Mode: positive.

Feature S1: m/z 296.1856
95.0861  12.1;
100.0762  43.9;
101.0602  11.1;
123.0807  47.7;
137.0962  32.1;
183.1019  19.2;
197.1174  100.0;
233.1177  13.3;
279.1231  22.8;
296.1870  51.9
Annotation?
Ion formula C16H26NO4+; adduct and structure open. Elutes at 320 s.

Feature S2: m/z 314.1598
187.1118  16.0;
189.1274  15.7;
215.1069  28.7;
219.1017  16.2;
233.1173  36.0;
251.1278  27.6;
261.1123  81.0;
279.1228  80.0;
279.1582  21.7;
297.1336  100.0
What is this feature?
Ion C15H24NO6+, likely [M+NH4]+ of C15H20O6; structure open. Elutes at 311 s.

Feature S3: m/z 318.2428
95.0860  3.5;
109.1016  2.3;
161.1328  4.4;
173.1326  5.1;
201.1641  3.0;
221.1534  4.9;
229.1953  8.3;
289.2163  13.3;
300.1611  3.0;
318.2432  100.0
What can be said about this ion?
Ion formula C20H32NO2+; adduct and structure open. Elutes at 323 s.

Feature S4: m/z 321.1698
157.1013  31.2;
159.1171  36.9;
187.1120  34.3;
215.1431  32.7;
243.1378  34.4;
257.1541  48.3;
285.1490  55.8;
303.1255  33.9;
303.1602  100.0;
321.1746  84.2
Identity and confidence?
Unknown. Elutes at 320 s.

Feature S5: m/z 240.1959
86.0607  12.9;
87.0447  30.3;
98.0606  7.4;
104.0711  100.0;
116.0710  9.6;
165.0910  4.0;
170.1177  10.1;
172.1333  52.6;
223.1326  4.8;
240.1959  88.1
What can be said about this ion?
Ion C14H26NO2+, likely [M+H]+ of C14H25NO2; structure open. Elutes at 295 s.
Candidates for C14H25NO2 [M+H]+, with the chance of each: CC(C)=CCN(CC=C(C)C)CCCC(=O)O (in silico), p=0.11; other, p=0.89

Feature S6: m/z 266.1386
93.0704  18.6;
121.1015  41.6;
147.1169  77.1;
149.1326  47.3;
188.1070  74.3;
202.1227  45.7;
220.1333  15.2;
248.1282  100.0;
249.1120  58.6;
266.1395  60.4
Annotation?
Ion formula C14H20NO4+; adduct and structure open. Elutes at 299 s.

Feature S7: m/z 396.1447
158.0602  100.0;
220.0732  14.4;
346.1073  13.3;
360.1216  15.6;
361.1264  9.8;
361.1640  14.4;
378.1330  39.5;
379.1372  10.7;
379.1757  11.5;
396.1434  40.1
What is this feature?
Ion C22H22NO6+, likely [M+H]+ of C22H21NO6; structure open. Elutes at 289 s.

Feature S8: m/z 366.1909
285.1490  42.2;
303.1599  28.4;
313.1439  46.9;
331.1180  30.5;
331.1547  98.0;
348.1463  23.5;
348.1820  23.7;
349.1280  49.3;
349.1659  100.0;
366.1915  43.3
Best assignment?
Ion formula C19H28NO6+; adduct and structure open. Elutes at 311 s.

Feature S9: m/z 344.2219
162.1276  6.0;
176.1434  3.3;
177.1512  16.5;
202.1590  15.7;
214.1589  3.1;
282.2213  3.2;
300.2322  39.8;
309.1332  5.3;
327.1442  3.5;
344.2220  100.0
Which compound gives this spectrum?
Ion formula C21H30NO3+; adduct and structure open. Likely class: Pyridines and derivatives. Elutes at 310 s.
Candidates for C21H29NO3 [M+H]+, with the chance of each: CCc1cc(CCC2(C3CCCC3)CC(=O)CC(=O)O2)cc(CC)n1, p=0.30; other, p=0.70

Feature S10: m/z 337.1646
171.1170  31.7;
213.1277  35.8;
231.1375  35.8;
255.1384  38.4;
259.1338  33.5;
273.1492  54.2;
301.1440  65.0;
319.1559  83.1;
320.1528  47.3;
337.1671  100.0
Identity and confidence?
Ion formula C18H25O6+; adduct and structure open. Elutes at 323 s.

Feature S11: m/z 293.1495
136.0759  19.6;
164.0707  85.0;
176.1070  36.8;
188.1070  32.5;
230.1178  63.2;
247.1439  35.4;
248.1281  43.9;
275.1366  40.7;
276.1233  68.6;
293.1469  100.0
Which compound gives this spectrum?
Unknown. Elutes at 293 s.

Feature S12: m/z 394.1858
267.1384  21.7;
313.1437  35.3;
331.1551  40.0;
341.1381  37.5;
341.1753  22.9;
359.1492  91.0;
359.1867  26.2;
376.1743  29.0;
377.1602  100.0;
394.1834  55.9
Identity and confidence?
No confident match or formula. Elutes at 301 s.

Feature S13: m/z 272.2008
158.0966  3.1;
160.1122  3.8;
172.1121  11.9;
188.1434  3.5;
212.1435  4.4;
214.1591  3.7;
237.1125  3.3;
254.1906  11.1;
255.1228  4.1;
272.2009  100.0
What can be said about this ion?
Ion formula C18H26NO+; adduct and structure open. Elutes at 305 s.

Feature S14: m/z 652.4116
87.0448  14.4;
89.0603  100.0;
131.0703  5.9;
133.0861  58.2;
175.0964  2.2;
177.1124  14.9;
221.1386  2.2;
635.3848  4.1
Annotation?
C28H58O15, [M+NH4]+: HO-PEG14-OH or an isomer (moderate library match). O(CCOCCOCCOCCOCCOCCO)CCOCCOCCOCCOCCOCCOCCOCCO. Elutes at 283 s.

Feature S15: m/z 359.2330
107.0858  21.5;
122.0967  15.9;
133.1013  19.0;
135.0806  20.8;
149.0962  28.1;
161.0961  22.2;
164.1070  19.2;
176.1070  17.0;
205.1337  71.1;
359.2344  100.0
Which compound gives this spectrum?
Ion C21H31N2O3+, likely [M+H]+ of C21H30N2O3; structure open. Elutes at 327 s.

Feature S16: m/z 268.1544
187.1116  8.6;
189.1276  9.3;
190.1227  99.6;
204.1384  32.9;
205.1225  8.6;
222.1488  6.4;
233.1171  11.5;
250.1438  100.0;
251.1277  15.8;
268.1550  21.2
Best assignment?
Ion C14H22NO4+, likely [M+H]+ of C14H21NO4; structure open. Elutes at 323 s.

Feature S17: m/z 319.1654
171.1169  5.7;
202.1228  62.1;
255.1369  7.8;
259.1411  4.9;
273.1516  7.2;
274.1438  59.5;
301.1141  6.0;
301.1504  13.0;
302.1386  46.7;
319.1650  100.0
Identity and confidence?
Tentative composition C17H23N2O4+. Elutes at 296 s.

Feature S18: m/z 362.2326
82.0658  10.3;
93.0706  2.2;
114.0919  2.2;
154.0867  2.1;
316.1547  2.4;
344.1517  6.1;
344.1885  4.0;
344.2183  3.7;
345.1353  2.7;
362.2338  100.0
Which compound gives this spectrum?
Ion formula C21H32NO4+; adduct and structure open. Elutes at 291 s.
Candidates for C21H31NO4 [M+H]+, with the chance of each: CC#CCC(C)C(O)C=CC1C(O)CC2C1CC1CCCC(C(=O)O)N12, p=0.09; CN1C(=O)C=CC2(C)C3CCC4(C)C(O)C(CC(=O)O)CC4C3CCC12, p=0.03; CCC1C2CCCCN3C(C4CCC(=O)O4)CC(C4C(C)C(=O)OC14)C23, p=0.03; other, p=0.85

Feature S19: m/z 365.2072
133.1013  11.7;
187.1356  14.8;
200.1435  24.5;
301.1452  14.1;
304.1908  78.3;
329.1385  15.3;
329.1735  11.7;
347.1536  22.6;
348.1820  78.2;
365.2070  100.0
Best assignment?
C19H29N2O5+ fits the precursor and fragments; [M+H]+ of C19H28N2O5. Structure not assigned. Elutes at 288 s.

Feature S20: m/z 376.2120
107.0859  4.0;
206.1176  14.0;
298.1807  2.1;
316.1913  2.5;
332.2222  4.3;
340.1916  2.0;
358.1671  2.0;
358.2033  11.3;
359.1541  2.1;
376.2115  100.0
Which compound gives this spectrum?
Ion formula C21H30NO5+; adduct and structure open. Elutes at 298 s.

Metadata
Source given for the study: environmental samples
Mass spectrometer: Q Exactive
Preparation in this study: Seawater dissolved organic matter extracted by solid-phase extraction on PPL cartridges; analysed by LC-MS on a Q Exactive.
Extract: solid-phase extraction, PPL cartridge
Setting: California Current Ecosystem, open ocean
Material: seawater dissolved organic matter
Title: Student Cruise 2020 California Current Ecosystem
Keywords: DOM, Ocean, CCE
